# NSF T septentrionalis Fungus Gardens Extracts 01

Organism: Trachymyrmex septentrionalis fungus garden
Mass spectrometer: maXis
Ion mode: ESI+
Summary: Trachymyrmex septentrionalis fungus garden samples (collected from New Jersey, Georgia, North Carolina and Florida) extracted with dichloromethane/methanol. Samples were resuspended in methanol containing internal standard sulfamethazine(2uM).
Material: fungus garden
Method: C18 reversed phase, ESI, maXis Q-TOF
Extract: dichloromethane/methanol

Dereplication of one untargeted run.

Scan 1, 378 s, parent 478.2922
191.1870  8 / 263.2356  12 C18H31O+ / 285.0953  6 / 289.1324  8 / 289.2370  5 C16H33O4+ / 290.2984  14
290.9731  5 / 294.0521  6 / 306.2830  25 / 319.2777  6 / 337.2135  7 C16H34O5P+ / 337.2718  100 C21H37O3+
338.0602  10 / 338.2758  44 / 344.2873  5 / 382.2656  5 / 386.7553  5 / 389.1957  6
447.2045  6 / 463.0693  7 / 475.3105  5 / 476.3541  5
What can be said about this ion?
Fragments are those of a lysophosphatidylethanolamine. Mass fits LPE 18:2, C23H44NO7P, as [M+H]+. Double-bond position and branching are not determined.

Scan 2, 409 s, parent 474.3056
193.1212  6 C12H17O2+ / 211.1331  100 C12H19O3+ / 212.1367  18 / 221.0824  6 / 229.1444  36 / 230.1468  8
247.1549  4 / 248.1184  4 / 285.1046  6 / 303.1135  4 / 311.2216  4 C18H31O4+ / 339.1811  7
413.1469  12 / 421.2561  3 / 439.2675  3
What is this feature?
Ion C24H44NO8+, likely [M+NH4]+ of C24H40O8; structure open. Confidence 0.96.

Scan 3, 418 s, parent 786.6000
184.0724  100 C5H15NO4P+ / 185.0754  10 / 193.0581  9 / 207.9933  8 / 325.1772  14 C14H30O6P+ / 326.0350  13
335.1923  23 / 350.7509  9 / 351.1928  9 C16H32O6P+ / 373.0719  13 / 465.1590  9 / 476.2304  10
487.2619  8 / 527.0668  13 / 550.9365  13 / 603.5276  18 / 631.3427  9 / 633.8013  15
657.3484  10 / 687.6609  11 / 705.3484  9 / 724.4550  11
Annotation?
Lipid: PC 36:2 (C44H84NO8P, [M+H]+). Sum composition; the individual chains are not resolved.

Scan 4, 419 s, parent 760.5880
184.0726  100 C5H15NO4P+ / 185.0794  16 / 194.0316  13 / 229.9721  12 / 245.2258  11 C18H29+ / 273.0978  11
337.2686  12 / 380.4604  14 / 391.1989  11 / 415.1638  10 / 431.0881  10 / 445.0875  10
451.1609  11 / 563.0713  11 / 575.4997  58 / 576.5064  26 / 576.8317  14 / 606.7150  10
620.3814  10 / 621.0446  11 / 621.4805  16 / 681.3212  12
What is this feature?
phosphatidylcholine; PC 34:1; C42H82NO8P; [M+H]+. Sum composition; the individual chains are not resolved.

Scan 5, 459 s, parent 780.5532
184.0723  100 C5H15NO4P+ / 185.0715  10 / 207.9999  35 C5H7NO6P+ / 242.1538  11 C16H20NO+ / 254.1067  9 / 347.1916  10
348.1974  11 / 377.2000  10 C24H27NO3+• / 385.4241  9 / 397.2325  12 / 413.0861  13 / 463.2766  10
475.2804  17 C24H44O7P+ / 478.1960  9 / 481.2468  10 / 575.5018  13 C37H67O4+ / 665.3779  23 / 695.4608  11 C39H68O8P+ (C5H11N lost)
716.3842  9 / 719.3196  12 / 755.8022  14 / 777.5149  14
Best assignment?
phosphatidylcholine; PC 36:5; C44H78NO8P; [M+H]+. Only the total of carbons and double bonds is known.

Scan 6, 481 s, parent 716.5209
239.2438  6 / 263.2411  4 / 306.2779  6 C20H36NO+ / 313.2772  6 / 327.1941  3 / 575.4996  100
576.5048  27 / 577.5059  11 / 578.5140  5 C36H68NO4+
What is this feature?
phosphatidylethanolamine; PE 34:2; C39H74NO8P; [M+H]+. Only the total of carbons and double bonds is known.

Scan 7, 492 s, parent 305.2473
171.1156  9 / 175.1034  6 / 175.1479  21 C13H19+ / 177.1642  49 C13H21+ / 179.1469  7 / 182.1115  6
185.1283  8 / 187.1516  9 / 189.1632  38 C14H21+ / 193.1189  7 / 195.1417  11 / 203.1790  97 C15H23+
204.1859  6 / 213.1549  6 / 214.1691  8 / 216.1770  9 / 217.1906  9 / 257.2295  7
259.2423  100 C19H31+ (CH2O2 lost) / 260.2437  46 / 261.2510  8 / 287.2360  6 C20H31O+ (H2O lost)
Best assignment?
Ion C20H33O2+, likely [M+H]+ of C20H32O2; structure open. Confidence 0.95.
Candidates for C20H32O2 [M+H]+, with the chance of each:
- 8(14)-Abietenic acid, CC(C)C1C=C2CCC3C(C)(C(=O)O)CCCC3(C)C2CC1, p=0.31
- Dihydroisopimaric acid, CCC1(C)CCC2C(=CCC3C(C)(C(=O)O)CCCC23C)C1, p=0.09
- C=CC(C)CCC1(C)C(C)CCC2C3(C)CCCC21OC3=O, p=0.03
- something else, p=0.57

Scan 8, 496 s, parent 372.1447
191.1477  4 / 260.0190  43 C13H10NOS2+ / 316.0826  100 C17H18NOS2+ (C4H8 lost) / 317.0864  21 / 318.0741  4 / 372.1455  54 C21H26NOS2+ (precursor)
Identity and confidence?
Ion C21H26NOS2+, likely [M+H]+ of C21H25NOS2; structure open. Confidence 0.91.
Candidates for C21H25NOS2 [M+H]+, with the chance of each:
- CC(C)(C)c1cc(Sc2nc3ccccc3s2)cc(C(C)(C)C)c1O (in silico), p=0.19
- CC(C)(C)c1cc(Sc2nc3ccccc3s2)c(O)c(C(C)(C)C)c1 (in silico), p=0.04
- something else, p=0.77

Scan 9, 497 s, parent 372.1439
191.1429  6 C13H19O+ / 192.1645  3 / 222.0968  3 / 250.1735  3 / 260.0193  35 C13H10NOS2+ / 261.0222  3
299.0594  4 / 300.0549  3 / 316.0828  100 C17H18NOS2+ (C4H8 lost) / 317.0844  23 / 318.0753  6 / 372.1441  43 C21H26NOS2+ (precursor)
Annotation?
Ion C21H26NOS2+, likely [M+H]+ of C21H25NOS2; structure open. Confidence 0.92.
Candidates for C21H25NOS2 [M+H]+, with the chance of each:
- CC(C)(C)c1cc(Sc2nc3ccccc3s2)cc(C(C)(C)C)c1O (in silico), p=0.19
- CC(C)(C)c1cc(Sc2nc3ccccc3s2)c(O)c(C(C)(C)C)c1 (in silico), p=0.04
- something else, p=0.77

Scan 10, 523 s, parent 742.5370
245.2167  5 / 263.2370  7 C18H31O+ / 265.2514  17 C18H33O+ / 306.2764  6 / 308.2903  5 / 339.2955  5
367.6784  4 / 417.2385  5 C21H38O6P+ / 576.4440  4 / 576.5015  13 / 597.4808  10 / 598.4882  8
599.5045  24 C39H67O4+ / 600.5065  15 / 601.5162  100 C39H69O4+ / 602.5186  40 / 603.5261  23 / 604.5419  7
605.5506  14 C39H73O4+ / 696.4498  4 / 739.5127  4 / 740.4838  4
Annotation?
PE 36:3, C41H76NO8P, [M+H]+; phosphatidylethanolamine by its class-specific fragments. Sum composition; the individual chains are not resolved.

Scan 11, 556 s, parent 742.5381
184.0746  24 C12H10NO+ / 221.0467  5 / 247.2472  6 / 263.2324  10 / 265.2503  11 / 306.2816  6
308.2988  9 / 339.2951  7 / 364.3569  5 C24H46NO+ / 381.3127  5 C20H46O4P+ / 503.3081  4 / 547.3026  5
598.4827  7 / 599.5018  28 C39H67O4+ / 600.5056  17 / 601.5193  100 C39H69O4+ / 602.5212  38 / 603.5326  54 C39H71O4+
604.5343  16 / 605.5512  60 C39H73O4+ / 606.5934  5 / 696.4756  5
Best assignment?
The ion is C41H77NO8P+. Class: Glycerophospholipids. Confidence 0.98.

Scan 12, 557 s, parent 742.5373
184.0729  37 C5H15NO4P+ / 263.2390  9 / 265.2451  9 / 337.2729  6 C21H37O3+ / 378.3329  6 / 403.3023  5
551.3649  7 / 573.2161  6 / 575.5002  6 C37H67O4+ / 576.4977  8 C36H66NO4+ / 597.4822  6 C32H70O7P+ / 598.5079  17
599.5101  18 / 600.5096  11 C35H71NO4P+ / 601.5157  100 C39H69O4+ / 602.5198  56 / 603.5346  83 C39H71O4+ / 604.5420  14
605.5463  70 / 606.5548  7 / 685.4462  8 / 685.4841  7
What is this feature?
The ion is C41H77NO8P+. Confidence 0.98.

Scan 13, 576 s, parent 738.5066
263.2368  9 C18H31O+ / 306.2800  3 / 335.2532  3 / 593.3757  3 / 597.4877  100 C39H65O4+ / 598.4878  45
599.5009  13 C39H67O4+ / 601.5165  6 C39H69O4+ / 719.5117  10 / 720.5244  6 / 736.5292  5
Which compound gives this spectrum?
Level 3: PE 36:5 | C41H72NO8P | [M+H]+. Only the total of carbons and double bonds is known.

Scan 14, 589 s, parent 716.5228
240.2358  8 / 263.2348  9 / 264.2752  10 / 282.2760  6 / 327.0773  10 / 356.1139  17
385.2154  8 / 391.2756  8 / 399.2663  43 C22H40O4P+ / 400.2736  17 / 433.2455  6 / 453.2184  16
467.2325  9 / 547.3618  9 / 575.5037  100 C37H67O4+ / 576.5024  28 / 577.5089  10 / 579.3544  14
593.3712  11 / 599.5276  7 / 714.3452  21 / 716.5162  12 C39H75NO8P+ (precursor)
Which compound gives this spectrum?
phosphatidylethanolamine; PE 34:2; C39H74NO8P; [M+H]+. Sum composition; the individual chains are not resolved.

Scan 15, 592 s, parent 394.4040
199.9660  4 / 310.3149  4 / 312.3256  100 C20H42NO+ (C6H10 lost) / 313.3290  17 / 392.3886  4 / 394.4029  38 C26H52NO+ (precursor)
Annotation?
Ion C26H52NO+, likely [M+H]+ of C26H51NO; structure open. Class: Fatty Acyls. Confidence 0.94.
Candidates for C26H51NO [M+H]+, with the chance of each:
- CCCCCCCCCCCCCCCCCCCC(=O)NC1CCCCC1 (in silico), p=0.17
- something else, p=0.83

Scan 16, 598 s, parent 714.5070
184.0688  4 / 219.2146  3 / 233.1773  6 / 237.2195  5 / 245.2317  4 / 263.2361  9 C18H31O+
311.2545  4 / 337.2737  11 C21H37O3+ / 356.1191  7 / 399.2699  27 / 407.3153  3 / 547.3593  3
573.4858  100 C37H65O4+ / 574.4924  26 C37H66O4+• / 575.4999  43 / 576.5059  5 / 599.5000  3
Identity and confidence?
Level 3: PE 34:3 | C39H72NO8P | [M+H]+.

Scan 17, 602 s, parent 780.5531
184.0736  100 C5H15NO4P+ / 185.0763  6 / 223.0629  5 / 225.0437  3 / 285.0077  5 / 299.0623  9
301.0627  3 / 341.0173  5 / 355.0701  20 / 356.0725  14 / 357.0678  16 / 359.0281  7
360.0248  4 / 361.0239  4 / 371.1029  4 / 373.0923  3 / 575.5059  4 / 597.4808  6
719.5195  4 / 722.6264  3 / 780.5538  6 C44H79NO8P+ (precursor)
Annotation?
phosphatidylcholine; PC 36:5; C44H78NO8P; [M+H]+. Sum composition; the individual chains are not resolved.

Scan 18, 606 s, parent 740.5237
191.1442  7 / 193.1547  11 / 235.2290  5 / 239.0539  12 / 262.2531  6 C18H32N+ / 263.2392  8
283.1905  5 C16H27O4+ / 306.2773  11 / 359.0219  7 / 420.2691  5 / 544.4986  6 / 593.3682  6
594.3833  9 / 597.4763  10 / 599.5032  100 C39H67O4+ / 600.5025  36 / 601.5041  14 / 603.5590  8
719.5280  8 / 720.5167  27 / 722.5186  6 / 738.4938  5
Best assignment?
phosphatidylethanolamine; PE 36:4; C41H74NO8P; [M+H]+.

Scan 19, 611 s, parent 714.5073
239.2346  8 / 250.1419  8 / 263.2389  17 / 278.1396  13 C15H20NO4+ / 279.1449  11 / 288.9927  12
304.1230  9 / 313.2748  11 C19H37O3+ / 334.1975  8 / 335.2158  11 / 337.2699  7 / 424.2682  13
538.4133  9 / 547.3001  7 / 573.4883  100 C37H65O4+ / 574.4919  32 / 575.5026  32 C37H67O4+ / 576.5411  6
577.5144  9 / 599.5007  18 / 711.5168  13 / 712.3209  11
Identity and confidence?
Fragments are those of a phosphatidylethanolamine. Mass fits PE 34:3, C39H72NO8P, as [M+H]+.

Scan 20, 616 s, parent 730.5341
191.0745  9 / 193.0869  13 / 221.0819  19 / 237.0799  12 / 239.0942  37 C15H13NO2+• / 239.1262  11
255.0841  11 / 257.1016  36 / 289.1064  9 C16H17O5+ / 327.0894  9 / 331.1456  9 C19H24O3P+ / 336.1462  8
393.2284  10 / 442.2809  10 / 487.3235  12 / 589.5215  24 / 590.5145  12 C37H68NO4+ / 591.5311  21
607.3990  12 / 618.4153  12 C32H61NO8P+ / 728.5065  35 / 730.5264  100
Identity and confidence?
Lipid: PE 35:2 (C40H76NO8P, [M+H]+). Sum composition; the individual chains are not resolved.

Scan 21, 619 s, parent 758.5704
184.0733  100 C5H15NO4P+ / 185.0793  3 / 259.2425  4 / 276.2685  19 C19H34N+ / 277.2730  6 / 396.3414  4
397.3463  4 C28H45O+ / 558.5178  4 / 575.5013  5 C37H67O4+ / 599.5038  6 C39H67O4+ / 621.4866  18 / 719.4673  3
755.5175  3 / 758.5701  3 C42H81NO8P+ (precursor)
Which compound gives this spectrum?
Fragments are those of a phosphatidylcholine. Mass fits PC 34:2, C42H80NO8P, as [M+H]+.

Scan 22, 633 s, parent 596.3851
245.2225  7 / 251.0440  13 / 253.0695  5 / 275.2451  6 / 279.2332  7 / 309.1459  6
310.3092  74 C20H40NO+ / 311.3152  13 / 327.0775  76 C18H16O4P+ / 328.0823  24 / 328.3202  23 / 329.3194  8 C24H41+
346.1562  6 C19H25NO3P+ / 367.2078  5 / 377.3192  8 / 453.2195  100 C27H34O4P+ / 454.2267  50 C27H35O4P+• / 495.2577  6
579.3577  54 C36H52O4P+ (NH3 lost) / 580.3654  42 C36H53O4P+• / 581.3790  10 / 593.4691  7
Annotation?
The ion is C36H55NO4P+. Confidence 0.93.

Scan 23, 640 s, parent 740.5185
263.2390  9 / 264.2466  3 / 306.2735  7 / 309.1343  3 / 337.2769  6 / 599.5013  100 C39H67O4+
600.5052  37 / 601.5139  8 / 603.5394  4
Which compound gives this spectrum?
Level 3: PE 36:4 | C41H74NO8P | [M+H]+.

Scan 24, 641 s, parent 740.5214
263.2329  4 / 306.2780  4 / 309.1367  4 / 337.2688  4 / 467.2287  3 / 511.2721  4
598.4943  3 / 599.5035  100 C39H67O4+ / 600.5039  38 / 601.5143  10 / 603.5411  3 / 623.3877  3
Annotation?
Lipid: PE 36:4 (C41H74NO8P, [M+H]+). Only the total of carbons and double bonds is known.

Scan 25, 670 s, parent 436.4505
354.3721  100 C23H48NO+ (C6H10 lost) / 355.3744  20 / 356.3803  9 / 436.4500  29 C29H58NO+ (precursor)
Which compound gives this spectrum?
The ion is C29H58NO+. Confidence 0.98.
Candidates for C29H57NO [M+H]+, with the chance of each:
- N-cyclohexyl-N-methyldocosanamide, CCCCCCCCCCCCCCCCCCCCCC(=O)N(C)C1CCCCC1, p=0.12
- CCCCCCCCCCCCCCCCCCCCCCC(=O)NC1CCCCC1 (in silico), p=0.08
- something else, p=0.80
